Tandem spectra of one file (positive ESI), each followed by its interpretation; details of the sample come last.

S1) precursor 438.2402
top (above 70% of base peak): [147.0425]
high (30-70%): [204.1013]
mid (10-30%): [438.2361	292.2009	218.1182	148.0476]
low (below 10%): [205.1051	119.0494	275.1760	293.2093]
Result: Formula C25H31N3O4, ion [M+H]+. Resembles Dicoumaroyl Spermidine (O=C(C=Cc1ccc(O)cc1)NCCCCNCCCNC(=O)C=Cc1ccc(O)cc1) but not peak for peak; possibly an isomer. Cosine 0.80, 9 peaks. RT 229 s.
Peaks: 119.0494 = C8H7O+; 147.0425 = C7H5N3O+•; 204.1013 = C12H14NO2+; 275.1760 = C16H23N2O2+ loss of C9H9NO2; 292.2009 = C16H26N3O2+ loss of C9H6O2; 438.2361 = precursor

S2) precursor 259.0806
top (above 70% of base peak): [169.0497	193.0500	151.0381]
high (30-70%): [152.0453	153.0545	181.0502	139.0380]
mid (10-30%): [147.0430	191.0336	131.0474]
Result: C11H15O7+; most likely C11H14O7 as [M+H]+. No structure assigned. RT 34 s.
Peaks: 139.0380 = C7H7O3+ loss of C4H8O4; 147.0430 = C9H7O2+ loss of C2H8O5; 151.0381 = C8H7O3+ loss of C3H8O4; 153.0545 = C8H9O3+ loss of C3H6O4; 169.0497 = C8H9O4+ loss of C3H6O3; 191.0336 = C10H7O4+ loss of CH8O3; 193.0500 = C10H9O4+ loss of CH6O3

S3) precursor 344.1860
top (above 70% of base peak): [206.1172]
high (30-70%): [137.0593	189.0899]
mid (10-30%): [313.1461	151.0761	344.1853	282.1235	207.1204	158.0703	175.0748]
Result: Composition C20H26NO4+; not identified further. Likely class: Isoquinolines and derivatives. RT 225 s.
Peaks: 137.0593 = C8H9O2+; 175.0748 = C11H11O2+ loss of C9H15NO2; 189.0899 = C12H13O2+ loss of C8H13NO2; 206.1172 = C12H16NO2+ loss of C8H10O2; 282.1235 = C18H18O3+•; 344.1853 = precursor

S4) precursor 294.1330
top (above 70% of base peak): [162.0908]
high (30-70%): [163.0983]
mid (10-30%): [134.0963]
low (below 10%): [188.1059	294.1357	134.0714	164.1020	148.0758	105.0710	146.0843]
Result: Level 4: C15H20NO5+. RT 216 s.
Peaks: 134.0963 = C9H12N+ loss of C6H8O5; 148.0758 = C9H10NO+ loss of C6H10O4; 162.0908 = C10H12NO+ loss of C5H8O4; 163.0983 = C10H13NO+•; 188.1059 = C12H14NO+ loss of C3H6O4; 294.1357 = precursor

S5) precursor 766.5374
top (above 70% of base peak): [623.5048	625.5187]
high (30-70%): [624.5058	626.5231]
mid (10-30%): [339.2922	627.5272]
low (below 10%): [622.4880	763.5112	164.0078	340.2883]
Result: Level 3: PE 38:5 | C43H76NO8P | [M+H]+. Only the total of carbons and double bonds is known. RT 453 s.
Peaks: 339.2922 = C24H37N+•; 623.5048 = C41H67O4+ loss of C2H10NO4P; 625.5187 = C41H69O4+ loss of C2H8NO4P

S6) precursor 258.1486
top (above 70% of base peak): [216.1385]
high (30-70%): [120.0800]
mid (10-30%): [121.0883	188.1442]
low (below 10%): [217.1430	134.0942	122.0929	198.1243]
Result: Composition C16H20NO2+; not identified further. RT 284 s.
Peaks: 120.0800 = C8H10N+ loss of C8H10O2; 121.0883 = C8H11N+•; 216.1385 = C14H18NO+ loss of C2H2O

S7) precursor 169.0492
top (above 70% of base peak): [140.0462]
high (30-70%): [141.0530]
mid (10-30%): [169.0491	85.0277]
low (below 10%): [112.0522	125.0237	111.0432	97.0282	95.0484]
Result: Composition C8H9O4+; not identified further. Possibly formed in the source. RT 22 s.
Peaks: 85.0277 = C4H5O2+ loss of C4H4O2; 95.0484 = C6H7O+ loss of C2H2O3; 97.0282 = C5H5O2+ loss of C3H4O2; 111.0432 = C6H7O2+ loss of C2H2O2; 125.0237 = C6H5O3+ loss of C2H4O; 140.0462 = C7H8O3+•; 169.0491 = precursor

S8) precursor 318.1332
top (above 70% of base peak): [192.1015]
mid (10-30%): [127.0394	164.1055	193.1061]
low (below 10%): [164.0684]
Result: C17H20NO5+; most likely C17H19NO5 as [M+H]+. No structure assigned. RT 241 s.
Peaks: 127.0394 = C6H7O3+ loss of C11H13NO2; 192.1015 = C11H14NO2+ loss of C6H6O3

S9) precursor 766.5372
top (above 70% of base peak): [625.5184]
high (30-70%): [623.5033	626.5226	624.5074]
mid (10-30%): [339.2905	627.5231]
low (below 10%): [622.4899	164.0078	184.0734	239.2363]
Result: Composition C43H77NO8P+; not identified further. Likely class: Glycerophospholipids. RT 476 s.
Peaks: 239.2363 = C16H31O+; 339.2905 = C24H37N+•; 623.5033 = C41H67O4+ loss of C2H10NO4P; 625.5184 = C41H69O4+ loss of C2H8NO4P

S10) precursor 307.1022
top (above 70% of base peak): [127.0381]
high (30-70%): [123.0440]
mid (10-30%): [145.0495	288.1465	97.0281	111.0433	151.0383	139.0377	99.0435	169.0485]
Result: Best ion formula, uncertain: C12H19O9+. RT 18 s.
Peaks: 97.0281 = C5H5O2+; 99.0435 = C5H7O2+; 111.0433 = C6H7O2+ loss of C6H12O7; 123.0440 = C7H7O2+ loss of C5H12O7; 127.0381 = C6H7O3+ loss of C6H12O6; 139.0377 = C7H7O3+ loss of C5H12O6; 145.0495 = C6H9O4+ loss of C6H10O5; 151.0383 = C8H7O3+ loss of C4H12O6; 169.0485 = C8H9O4+ loss of C4H10O5

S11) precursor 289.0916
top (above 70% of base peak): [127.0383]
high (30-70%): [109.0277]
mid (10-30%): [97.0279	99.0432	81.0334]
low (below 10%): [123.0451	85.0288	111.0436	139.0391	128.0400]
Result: Composition C12H17O8+; not identified further. RT 17 s.
Peaks: 81.0334 = C5H5O+; 85.0288 = C4H5O2+; 97.0279 = C5H5O2+ loss of C7H12O6; 99.0432 = C5H7O2+ loss of C7H10O6; 109.0277 = C6H5O2+ loss of C6H12O6; 111.0436 = C6H7O2+ loss of C6H10O6; 127.0383 = C6H7O3+ loss of C6H10O5; 139.0391 = C7H7O3+ loss of C5H10O5

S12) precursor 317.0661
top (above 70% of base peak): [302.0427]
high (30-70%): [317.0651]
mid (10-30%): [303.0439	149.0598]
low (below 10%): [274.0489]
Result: Composition C16H13O7+; not identified further. Likely class: Flavonoids. RT 298 s.
Peaks: 149.0598 = C9H9O2+ loss of C7H4O5; 302.0427 = C15H10O7+•; 317.0651 = precursor

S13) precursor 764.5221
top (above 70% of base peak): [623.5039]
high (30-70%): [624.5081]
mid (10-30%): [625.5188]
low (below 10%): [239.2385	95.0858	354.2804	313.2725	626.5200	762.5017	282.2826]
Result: Fragments are those of a phosphatidylethanolamine. Mass fits PE 38:6, C43H74NO8P, as [M+H]+. RT 363 s.
Peaks: 95.0858 = C7H11+; 313.2725 = C19H37O3+; 623.5039 = C41H67O4+ loss of C2H8NO4P; 625.5188 = C41H69O4+ loss of C2H6NO4P

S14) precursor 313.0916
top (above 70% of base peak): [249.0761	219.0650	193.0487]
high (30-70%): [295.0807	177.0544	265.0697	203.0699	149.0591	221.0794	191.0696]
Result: C14H17O8+; most likely C14H16O8 as [M+H]+. No structure assigned. RT 202 s.
Peaks: 149.0591 = C9H9O2+ loss of C5H8O6; 177.0544 = C10H9O3+ loss of C4H8O5; 191.0696 = C11H11O3+ loss of C3H6O5; 193.0487 = C10H9O4+ loss of C4H8O4; 203.0699 = C12H11O3+ loss of C2H6O5; 219.0650 = C12H11O4+ loss of C2H6O4; 221.0794 = C12H13O4+ loss of C2H4O4; 249.0761 = C13H13O5+ loss of CH2O2 + H2O; 265.0697 = C13H13O6+ loss of CH4O2; 295.0807 = C14H15O7+ loss of H2O

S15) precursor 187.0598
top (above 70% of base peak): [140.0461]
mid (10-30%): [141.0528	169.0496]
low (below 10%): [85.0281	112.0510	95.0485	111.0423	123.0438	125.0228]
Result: C8H11O5+; most likely C8H10O5 as [M+H]+. No structure assigned. Likely class: Pyrans. RT 23 s.
Candidates for C8H10O5 [M+H]+, with the chance of each: Cc1cc(=O)c(O)c(C(O)CO)o1 (in silico): 14%; Cc1oc(C(O)CO)cc(=O)c1O (in silico): 5%; something else: 81%
Peaks: 85.0281 = C4H5O2+ loss of C4H6O3; 95.0485 = C6H7O+ loss of C2H4O4; 123.0438 = C7H7O2+ loss of CH2O2 + H2O; 125.0228 = C6H5O3+ loss of C2H6O2; 140.0461 = C7H8O3+•; 169.0496 = C8H9O4+ loss of H2O

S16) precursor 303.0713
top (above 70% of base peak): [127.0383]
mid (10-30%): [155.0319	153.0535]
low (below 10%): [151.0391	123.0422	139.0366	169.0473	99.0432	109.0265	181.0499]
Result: C12H15O9+; most likely C12H14O9 as [M+H]+. No structure assigned. RT 26 s.
Candidates for C12H14O9 [M+H]+, with the chance of each: O=C(O)C1OC(Oc2cc(O)cc(O)c2)C(O)C(O)C1O: 15%; something else: 85%
Peaks: 99.0432 = C5H7O2+; 127.0383 = C6H7O3+ loss of C6H8O6; 151.0391 = C8H7O3+ loss of C4H8O6; 153.0535 = C8H9O3+ loss of C4H6O6; 181.0499 = C9H9O4+ loss of C3H6O5

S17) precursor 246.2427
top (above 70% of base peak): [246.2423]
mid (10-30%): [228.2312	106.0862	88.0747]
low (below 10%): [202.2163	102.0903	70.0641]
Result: Composition C14H32NO2+; not identified further. RT 303 s.
Peaks: 202.2163 = C12H28NO+ loss of C2H4O; 228.2312 = C14H30NO+ loss of H2O; 246.2423 = precursor

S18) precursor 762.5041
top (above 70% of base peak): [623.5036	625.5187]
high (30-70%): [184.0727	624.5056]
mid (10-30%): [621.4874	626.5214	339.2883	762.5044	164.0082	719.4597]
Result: Composition C41H74NNaO8P+; not identified further. Likely class: Glycerophospholipids. This ion alone may not settle the call. RT 473 s.
Peaks: 164.0082 = C2H8NNaO4P+; 339.2883 = C21H39O3+; 621.4874 = C37H68NO4P+•; 623.5036 = C37H70NO4P+•; 719.4597 = C39H69NaO8P+ loss of C2H5N; 762.5044 = precursor

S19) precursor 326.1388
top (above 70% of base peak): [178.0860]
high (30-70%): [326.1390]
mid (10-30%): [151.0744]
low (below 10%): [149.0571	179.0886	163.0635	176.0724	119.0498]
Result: C19H20NO4+; most likely C19H19NO4 as [M+H]+. No structure assigned. Likely class: Protoberberine alkaloids and derivatives. RT 218 s.
Candidates for C19H19NO4 [M+H]+, with the chance of each: Cheilanthifoline, COc1cc2c(cc1O)C1Cc3ccc4c(c3CN1CC2)OCO4: 24%; HY-N5109, COc1cc2c(cc1O)CCN1Cc3c(ccc4c3OCO4)CC21: 21%; COc1cc2c(cc1O)C1Cc3c(cc4cc3OCO4)CN1CC2: 4%; COc1cc2c(cc1O)C1Cc3cc4c(cc3CN1CC2)OCO4: 4%; something else: 47%
Peaks: 119.0498 = C8H7O+; 151.0744 = C9H11O2+ loss of C10H9NO2; 178.0860 = C10H12NO2+ loss of C9H8O2; 326.1390 = precursor

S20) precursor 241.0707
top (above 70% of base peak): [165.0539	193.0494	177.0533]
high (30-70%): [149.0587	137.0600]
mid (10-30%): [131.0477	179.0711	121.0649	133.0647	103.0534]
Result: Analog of Asperochrin F (CC1OC(=O)c2c(ccc(O)c2O)C1O); mass difference +30.0106, +CH2O. Ion C11H13O6+, neutral C11H12O6. The link is tentative. RT 90 s.
Peaks: 121.0649 = C8H9O+ loss of C3H4O5; 137.0600 = C8H9O2+ loss of C3H4O4; 149.0587 = C9H9O2+ loss of C2H4O4; 165.0539 = C9H9O3+ loss of C2H4O3; 177.0533 = C10H9O3+ loss of CH2O2 + H2O; 193.0494 = C10H9O4+ loss of CH4O2

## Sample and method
Source given for the study: food fermentation metagenome
Acquired on: maXis
Study design: Global FoodOmics study of food samples including chocolate, tea, egg, dairy and others from a plate of fermented or ethanol-extracted foods. Runs are different food items analysed by LC-MS/MS, plus solvent blanks and standards. The design is a survey of food types rather than a treatment comparison.
This injection: method: C18 RP-UHPLC, positive mode, maXis Impact; extract: ethanol
Title: GFOP - Food - Plate6 chocolate tea egg
